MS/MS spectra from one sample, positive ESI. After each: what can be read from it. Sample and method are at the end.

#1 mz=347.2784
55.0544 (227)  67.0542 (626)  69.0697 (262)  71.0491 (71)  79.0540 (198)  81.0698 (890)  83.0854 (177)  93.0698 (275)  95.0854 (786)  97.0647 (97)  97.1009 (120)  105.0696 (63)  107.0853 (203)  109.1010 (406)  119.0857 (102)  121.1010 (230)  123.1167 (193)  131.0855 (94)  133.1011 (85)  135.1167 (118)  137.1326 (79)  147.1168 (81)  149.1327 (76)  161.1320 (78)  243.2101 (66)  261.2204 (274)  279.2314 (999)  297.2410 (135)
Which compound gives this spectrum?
Fragment formulas: 279.2314 C18H31O2+, 81.0698 C6H9+. Likely formula C19H38O5 ([M+H]+, ion C19H39O5+). Likely class: Fatty Acyls. RT 5.9 min.
Possible structures for C19H38O5 [M+H]+ (probability): 4% methyl 9,10,18-trihydroxyoctadecanoate, COC(=O)CCCCCCCC(O)C(O)CCCCCCCCO; 4% 9,18-dihydroxy-10-methoxyoctadecanoic acid, COC(CCCCCCCCO)C(O)CCCCCCCC(=O)O; 4% 10,18-dihydroxy-9-methoxyoctadecanoic acid, COC(CCCCCCCC(=O)O)C(O)CCCCCCCCO; 88% other

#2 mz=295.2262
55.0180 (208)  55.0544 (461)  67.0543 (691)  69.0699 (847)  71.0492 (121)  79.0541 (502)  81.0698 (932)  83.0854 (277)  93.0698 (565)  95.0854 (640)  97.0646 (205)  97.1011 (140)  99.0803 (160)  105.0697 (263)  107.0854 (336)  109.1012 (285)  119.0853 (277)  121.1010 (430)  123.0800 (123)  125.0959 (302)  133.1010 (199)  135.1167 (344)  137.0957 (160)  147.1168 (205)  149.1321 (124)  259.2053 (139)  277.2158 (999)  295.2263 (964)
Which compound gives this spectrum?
Fragment formulas: 277.2158 C18H29O2+, 95.0854 C7H11+, 93.0698 C7H9+, 81.0698 C6H9+, 69.0699 C5H9+, 67.0543 C5H7+. Composition C18H31O3+; not identified further. RT 5.9 min.

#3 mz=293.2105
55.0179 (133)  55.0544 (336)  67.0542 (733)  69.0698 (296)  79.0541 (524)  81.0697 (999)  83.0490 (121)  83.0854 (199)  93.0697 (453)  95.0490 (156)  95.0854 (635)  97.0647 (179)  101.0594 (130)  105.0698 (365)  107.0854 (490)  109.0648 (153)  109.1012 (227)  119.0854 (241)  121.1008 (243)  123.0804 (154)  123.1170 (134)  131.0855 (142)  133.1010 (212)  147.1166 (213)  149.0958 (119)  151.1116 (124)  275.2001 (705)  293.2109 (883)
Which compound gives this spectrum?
Fragment formulas: 275.2001 C18H27O2+, 107.0854 C8H11+, 95.0854 C7H11+, 81.0697 C6H9+, 79.0541 C6H7+, 67.0542 C5H7+. Composition C18H29O3+; not identified further. Likely class: Fatty Acyls. RT 5.9 min.

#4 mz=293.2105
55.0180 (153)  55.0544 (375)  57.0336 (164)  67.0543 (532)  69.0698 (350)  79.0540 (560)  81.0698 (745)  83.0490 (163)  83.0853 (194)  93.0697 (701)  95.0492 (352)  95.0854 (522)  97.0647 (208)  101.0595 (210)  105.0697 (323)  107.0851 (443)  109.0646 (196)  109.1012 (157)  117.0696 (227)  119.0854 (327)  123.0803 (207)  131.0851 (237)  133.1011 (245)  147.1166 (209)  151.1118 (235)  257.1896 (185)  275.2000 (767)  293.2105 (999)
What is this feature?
Fragment formulas: 275.2000 C18H27O2+, 95.0854 C7H11+, 93.0697 C7H9+, 81.0698 C6H9+, 79.0540 C6H7+, 67.0543 C5H7+. Composition C18H29O3+; not identified further. Likely class: Fatty Acyls. RT 6.0 min.

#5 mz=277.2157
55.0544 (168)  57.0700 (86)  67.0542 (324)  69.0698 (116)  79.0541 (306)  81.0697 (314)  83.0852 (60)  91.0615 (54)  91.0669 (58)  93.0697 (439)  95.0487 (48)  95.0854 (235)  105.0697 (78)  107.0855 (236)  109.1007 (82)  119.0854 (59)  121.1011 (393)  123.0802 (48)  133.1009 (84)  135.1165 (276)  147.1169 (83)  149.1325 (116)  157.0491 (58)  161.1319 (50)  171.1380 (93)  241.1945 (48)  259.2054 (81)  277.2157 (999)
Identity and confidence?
Composition C18H29O2+; not identified further. RT 6.0 min.

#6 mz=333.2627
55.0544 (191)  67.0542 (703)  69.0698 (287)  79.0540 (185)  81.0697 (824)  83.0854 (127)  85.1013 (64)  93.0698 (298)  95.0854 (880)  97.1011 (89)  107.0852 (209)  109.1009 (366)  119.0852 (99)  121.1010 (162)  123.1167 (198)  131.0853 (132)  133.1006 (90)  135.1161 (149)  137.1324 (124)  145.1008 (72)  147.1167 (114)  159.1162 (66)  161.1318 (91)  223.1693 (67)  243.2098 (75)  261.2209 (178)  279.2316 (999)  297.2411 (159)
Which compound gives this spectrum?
Fragments: 279.2316 C18H31O2+, 95.0854 C7H11+, 81.0697 C6H9+, 67.0542 C5H7+. Likely formula C18H36O5 ([M+H]+, ion C18H37O5+). Likely class: Fatty Acyls. RT 5.9 min.
Possible structures for C18H36O5 [M+H]+ (probability): 5% CCCCCC(O)C(O)CC(O)CCCCCCCCC(=O)O (in silico); 4% 9,10,13-trihydroxystearic acid, CCCCCC(O)CCC(O)C(O)CCCCCCCC(=O)O; 3% 9,12,13-trihydroxyoctadecanoic acid, CCCCCC(O)C(O)CCC(O)CCCCCCCC(=O)O (in silico); 88% other

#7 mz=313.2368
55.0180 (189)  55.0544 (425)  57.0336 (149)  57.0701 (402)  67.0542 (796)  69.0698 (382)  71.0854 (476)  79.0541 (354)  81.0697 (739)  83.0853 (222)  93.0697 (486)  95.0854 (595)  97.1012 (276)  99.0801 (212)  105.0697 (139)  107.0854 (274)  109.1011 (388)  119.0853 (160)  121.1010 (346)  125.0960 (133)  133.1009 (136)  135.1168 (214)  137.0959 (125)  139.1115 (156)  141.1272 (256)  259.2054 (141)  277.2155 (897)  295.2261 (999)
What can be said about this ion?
Fragment formulas: 295.2261 C18H31O3+, 277.2155 C18H29O2+, 95.0854 C7H11+, 93.0697 C7H9+, 81.0697 C6H9+, 67.0542 C5H7+. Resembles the [M+H-H2O]+ spectrum of 8-hydroxy-8-(3-octyloxiran-2-yl)octanoic acid (CCCCCCCCC1OC1C(O)CCCCCCC(=O)O, m/z 297.2424); the precursor differs by +O. (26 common, 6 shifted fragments) Ion formula C18H33O4+. Most simply an extra oxygen (hydroxylated or oxidized form), position undetermined. The scaffold is a hypothesis. RT 6.0 min.

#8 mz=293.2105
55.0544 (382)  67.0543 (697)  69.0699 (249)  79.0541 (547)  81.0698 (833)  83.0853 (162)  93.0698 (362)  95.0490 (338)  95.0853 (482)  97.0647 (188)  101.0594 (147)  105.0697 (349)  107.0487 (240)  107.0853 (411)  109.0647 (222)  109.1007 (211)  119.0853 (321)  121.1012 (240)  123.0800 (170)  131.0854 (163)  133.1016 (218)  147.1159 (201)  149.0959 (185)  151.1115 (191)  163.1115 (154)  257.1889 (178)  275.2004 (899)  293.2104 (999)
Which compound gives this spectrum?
Assigned ions: 275.2004 C18H27O2+, 81.0698 C6H9+. Composition C18H29O3+; not identified further. Likely class: Fatty Acyls. RT 6.0 min.

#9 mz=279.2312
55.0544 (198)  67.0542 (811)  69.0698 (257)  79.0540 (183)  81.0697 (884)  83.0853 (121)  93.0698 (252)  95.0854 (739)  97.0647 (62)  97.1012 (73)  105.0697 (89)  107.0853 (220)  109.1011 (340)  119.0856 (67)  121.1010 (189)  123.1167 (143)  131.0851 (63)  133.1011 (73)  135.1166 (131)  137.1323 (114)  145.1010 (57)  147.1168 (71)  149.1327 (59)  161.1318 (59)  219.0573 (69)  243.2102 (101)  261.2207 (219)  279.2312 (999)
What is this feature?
Fragment formulas: 109.1011 C8H13+, 95.0854 C7H11+, 81.0697 C6H9+, 67.0542 C5H7+. Composition C18H31O2+; not identified further. Likely class: Fatty Acyls. RT 5.9 min.

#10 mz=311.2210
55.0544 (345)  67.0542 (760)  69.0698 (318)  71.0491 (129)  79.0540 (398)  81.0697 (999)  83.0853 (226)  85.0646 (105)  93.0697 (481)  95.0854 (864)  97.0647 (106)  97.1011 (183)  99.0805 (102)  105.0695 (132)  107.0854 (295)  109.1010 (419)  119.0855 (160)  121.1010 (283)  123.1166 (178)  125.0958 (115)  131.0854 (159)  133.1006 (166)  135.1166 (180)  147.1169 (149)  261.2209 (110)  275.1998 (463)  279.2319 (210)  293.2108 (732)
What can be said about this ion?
Peaks explained: 293.2108 C18H29O3+, 95.0854 C7H11+, 81.0697 C6H9+, 67.0542 C5H7+. Composition C18H31O4+; not identified further. RT 5.9 min.

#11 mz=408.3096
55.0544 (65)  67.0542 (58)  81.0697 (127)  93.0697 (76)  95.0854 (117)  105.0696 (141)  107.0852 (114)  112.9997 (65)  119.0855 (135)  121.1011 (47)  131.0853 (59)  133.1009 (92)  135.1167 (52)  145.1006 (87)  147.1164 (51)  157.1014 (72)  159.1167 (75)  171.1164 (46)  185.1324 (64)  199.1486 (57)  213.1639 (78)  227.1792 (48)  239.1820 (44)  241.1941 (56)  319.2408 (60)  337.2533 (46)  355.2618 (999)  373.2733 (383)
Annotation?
Assigned ions: 373.2733 C24H37O3+, 355.2618 C24H35O2+, 119.0855 C9H11+, 105.0696 C8H9+. Composition C24H42NO4+; not identified further. Likely class: Steroids and steroid derivatives. RT 6.0 min.
Possible structures for C24H38O4 [M+NH4]+ (probability): 37% Apocholic acid, CC(CCC(=O)O)C1CCC2=C3CCC4CC(O)CCC4(C)C3CC(O)C21C; 7% 7alpha-hydroxy-3-oxo-5beta-cholan-24-oate, CC(CCC(=O)O)C1CCC2C3C(O)CC4CC(=O)CCC4(C)C3CCC12C; 56% other

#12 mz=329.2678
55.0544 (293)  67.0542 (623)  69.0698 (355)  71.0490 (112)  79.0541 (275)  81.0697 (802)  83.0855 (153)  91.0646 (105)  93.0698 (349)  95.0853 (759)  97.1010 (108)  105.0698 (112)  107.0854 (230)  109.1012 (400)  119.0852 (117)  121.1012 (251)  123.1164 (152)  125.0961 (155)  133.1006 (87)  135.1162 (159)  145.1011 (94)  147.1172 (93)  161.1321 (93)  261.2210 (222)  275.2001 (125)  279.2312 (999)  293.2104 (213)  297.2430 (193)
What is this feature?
Fragment formulas: 279.2312 C18H31O2+, 81.0697 C6H9+. Likely formula C19H36O4 ([M+H]+, ion C19H37O4+). RT 6.0 min.

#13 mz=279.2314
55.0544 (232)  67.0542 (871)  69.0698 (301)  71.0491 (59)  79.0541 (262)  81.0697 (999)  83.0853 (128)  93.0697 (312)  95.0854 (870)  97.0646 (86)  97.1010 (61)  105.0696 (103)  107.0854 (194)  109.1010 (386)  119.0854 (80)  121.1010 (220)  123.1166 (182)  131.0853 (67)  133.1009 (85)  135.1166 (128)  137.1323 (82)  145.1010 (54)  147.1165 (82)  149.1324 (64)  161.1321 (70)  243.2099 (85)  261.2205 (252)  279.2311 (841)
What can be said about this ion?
Peaks explained: 109.1010 C8H13+, 95.0854 C7H11+, 81.0697 C6H9+, 67.0542 C5H7+. Composition C18H31O2+; not identified further. Likely class: Fatty Acyls. May be an in-source fragment. RT 6.0 min.

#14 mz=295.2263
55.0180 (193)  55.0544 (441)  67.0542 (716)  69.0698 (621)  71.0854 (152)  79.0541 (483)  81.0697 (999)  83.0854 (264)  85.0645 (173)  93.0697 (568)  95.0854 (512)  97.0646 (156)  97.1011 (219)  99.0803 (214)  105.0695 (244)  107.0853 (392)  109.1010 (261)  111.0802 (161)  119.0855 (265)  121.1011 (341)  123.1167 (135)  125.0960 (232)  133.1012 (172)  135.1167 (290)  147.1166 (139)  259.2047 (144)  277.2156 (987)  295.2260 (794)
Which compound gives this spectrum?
Fragments: 277.2156 C18H29O2+, 95.0854 C7H11+, 93.0697 C7H9+, 81.0697 C6H9+, 69.0698 C5H9+, 67.0542 C5H7+. Composition C18H31O3+; not identified further. RT 6.0 min.

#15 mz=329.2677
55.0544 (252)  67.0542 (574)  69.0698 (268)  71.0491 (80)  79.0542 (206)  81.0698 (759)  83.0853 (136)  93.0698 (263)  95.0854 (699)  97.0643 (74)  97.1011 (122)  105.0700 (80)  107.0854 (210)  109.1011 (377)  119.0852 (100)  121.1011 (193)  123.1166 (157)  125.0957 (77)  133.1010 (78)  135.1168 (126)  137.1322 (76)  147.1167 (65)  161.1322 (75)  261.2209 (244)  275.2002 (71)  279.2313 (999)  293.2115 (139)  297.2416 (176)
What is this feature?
Likely formula C19H36O4 ([M+H]+, ion C19H37O4+). RT 5.9 min.

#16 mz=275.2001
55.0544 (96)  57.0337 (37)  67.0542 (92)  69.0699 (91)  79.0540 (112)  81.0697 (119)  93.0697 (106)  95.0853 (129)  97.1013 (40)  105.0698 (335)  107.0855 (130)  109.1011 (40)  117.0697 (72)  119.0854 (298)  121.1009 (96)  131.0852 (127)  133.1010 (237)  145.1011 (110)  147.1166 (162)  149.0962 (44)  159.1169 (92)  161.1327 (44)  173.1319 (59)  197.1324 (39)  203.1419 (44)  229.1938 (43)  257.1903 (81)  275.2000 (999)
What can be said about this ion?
Fragments: 147.1166 C11H15+, 133.1010 C10H13+, 119.0854 C9H11+, 107.0855 C8H11+, 105.0698 C8H9+, 95.0853 C7H11+. Composition C18H27O2+; not identified further. Likely class: Fatty Acyls. RT 6.0 min.

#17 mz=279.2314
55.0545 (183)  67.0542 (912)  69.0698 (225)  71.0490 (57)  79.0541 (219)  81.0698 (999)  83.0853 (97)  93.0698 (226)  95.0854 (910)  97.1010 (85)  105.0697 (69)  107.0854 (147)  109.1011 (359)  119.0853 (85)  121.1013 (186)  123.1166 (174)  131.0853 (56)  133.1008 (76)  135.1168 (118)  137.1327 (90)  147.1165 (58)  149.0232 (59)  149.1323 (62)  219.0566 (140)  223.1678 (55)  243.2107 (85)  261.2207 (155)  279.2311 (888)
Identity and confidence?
Assigned ions: 95.0854 C7H11+, 81.0698 C6H9+, 67.0542 C5H7+. Composition C18H31O2+; not identified further. Likely class: Fatty Acyls. RT 6.0 min.

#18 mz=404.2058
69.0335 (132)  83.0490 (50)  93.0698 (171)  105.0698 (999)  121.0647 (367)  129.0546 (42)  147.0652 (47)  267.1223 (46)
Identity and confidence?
Fragment formulas: 121.0647 C8H9O+, 105.0698 C8H9+, 93.0698 C7H9+, 69.0335 C4H5O+. Likely formula C22H26O6 ([M+NH4]+, ion C22H30NO6+). RT 6.0 min.
Possible structures for C22H26O6 [M+NH4]+ (probability): 47% Cc1ccc(C2OC3COC(c4ccc(C)cc4)OC3C(C(O)CO)O2)cc1; 9% Cc1ccc(C2OCC(C(O)C(O)C3COC(c4ccc(C)cc4)O3)O2)cc1; 4% Cc1ccccc1C1OC2COC(c3ccccc3C)OC2C(C(O)CO)O1; 3% Cc1ccc(C2OCC(C3OC(c4ccc(C)cc4)OC3C(O)CO)O2)cc1; 37% other

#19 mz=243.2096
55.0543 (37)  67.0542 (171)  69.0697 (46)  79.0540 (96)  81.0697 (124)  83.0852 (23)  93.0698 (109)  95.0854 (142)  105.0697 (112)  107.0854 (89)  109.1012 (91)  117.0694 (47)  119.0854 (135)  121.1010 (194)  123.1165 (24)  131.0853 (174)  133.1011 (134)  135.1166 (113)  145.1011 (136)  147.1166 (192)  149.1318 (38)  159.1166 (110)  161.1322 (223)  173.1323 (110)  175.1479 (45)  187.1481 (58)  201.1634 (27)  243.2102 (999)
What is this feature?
Fragments: 161.1322 C12H17+, 121.1010 C9H13+. Composition C18H27+; not identified further. RT 6.0 min.

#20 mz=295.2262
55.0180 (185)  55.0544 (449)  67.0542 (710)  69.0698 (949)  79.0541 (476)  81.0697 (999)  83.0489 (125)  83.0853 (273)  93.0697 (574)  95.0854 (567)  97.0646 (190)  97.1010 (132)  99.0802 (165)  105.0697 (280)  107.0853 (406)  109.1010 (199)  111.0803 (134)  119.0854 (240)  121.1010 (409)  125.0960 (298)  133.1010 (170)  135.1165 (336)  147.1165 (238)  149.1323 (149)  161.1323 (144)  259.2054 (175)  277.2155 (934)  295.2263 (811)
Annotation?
Peaks explained: 277.2155 C18H29O2+, 81.0697 C6H9+, 69.0698 C5H9+, 67.0542 C5H7+. Composition C18H31O3+; not identified further. RT 5.9 min.

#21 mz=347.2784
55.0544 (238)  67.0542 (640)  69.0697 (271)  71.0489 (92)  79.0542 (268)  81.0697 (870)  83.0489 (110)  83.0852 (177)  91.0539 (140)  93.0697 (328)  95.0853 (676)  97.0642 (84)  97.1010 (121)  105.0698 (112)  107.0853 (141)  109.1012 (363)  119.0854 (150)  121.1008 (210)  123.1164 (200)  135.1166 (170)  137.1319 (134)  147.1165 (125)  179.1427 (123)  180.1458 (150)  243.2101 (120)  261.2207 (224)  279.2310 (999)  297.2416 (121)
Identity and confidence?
Likely formula C19H38O5 ([M+H]+, ion C19H39O5+). Likely class: Fatty Acyls. RT 6.0 min.

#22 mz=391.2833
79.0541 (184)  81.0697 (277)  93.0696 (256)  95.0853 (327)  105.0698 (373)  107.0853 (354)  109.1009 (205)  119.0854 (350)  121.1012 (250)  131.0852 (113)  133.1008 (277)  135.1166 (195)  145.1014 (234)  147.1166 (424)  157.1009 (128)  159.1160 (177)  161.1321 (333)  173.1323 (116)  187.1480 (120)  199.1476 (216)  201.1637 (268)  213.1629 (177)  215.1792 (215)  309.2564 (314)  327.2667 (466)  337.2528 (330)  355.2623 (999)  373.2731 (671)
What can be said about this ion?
Fragment formulas: 373.2731 C24H37O3+, 355.2623 C24H35O2+, 327.2667 C23H35O+. Composition C24H39O4+; not identified further. Likely class: Steroids and steroid derivatives. RT 5.9 min.
Possible structures for C24H38O4 [M+H]+ (probability): 21% 12-Ketolithocholic acid, CC(CCC(=O)O)C1CCC2C3CCC4CC(O)CCC4(C)C3CC(=O)C12C; 12% 3beta-Hydroxy-11-oxo-5beta-cholan-24-oic Acid, CC(CCC(=O)O)C1CCC2C3CCC4CC(O)CCC4(C)C3C(=O)CC12C; 9% 7beta-Hydroxy-12-oxo-5beta-cholan-24-oic Acid, CC(CCC(=O)O)C1CCC2C3C(O)CC4CCCCC4(C)C3CC(=O)C12C; 8% CC(CC(O)C(=O)O)C1CCC2C3CCC4CCCCC4(C)C3CC(=O)C12C; 3% CC(CCC(=O)O)C1CCC2C3CCC4CCCCC4(C)C3C(O)C(=O)C12C (in silico); 47% other

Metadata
Species: Mus musculus
Acquired on: Q Exactive
Study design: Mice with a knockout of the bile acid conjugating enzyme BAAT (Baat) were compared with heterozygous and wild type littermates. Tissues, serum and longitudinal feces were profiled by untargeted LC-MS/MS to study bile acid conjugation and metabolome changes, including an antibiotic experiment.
Extract: 70% methanol
Material: feces
Genotype: heterozygous Baat knockout
Data set: BAAT knockout mouse metabolome
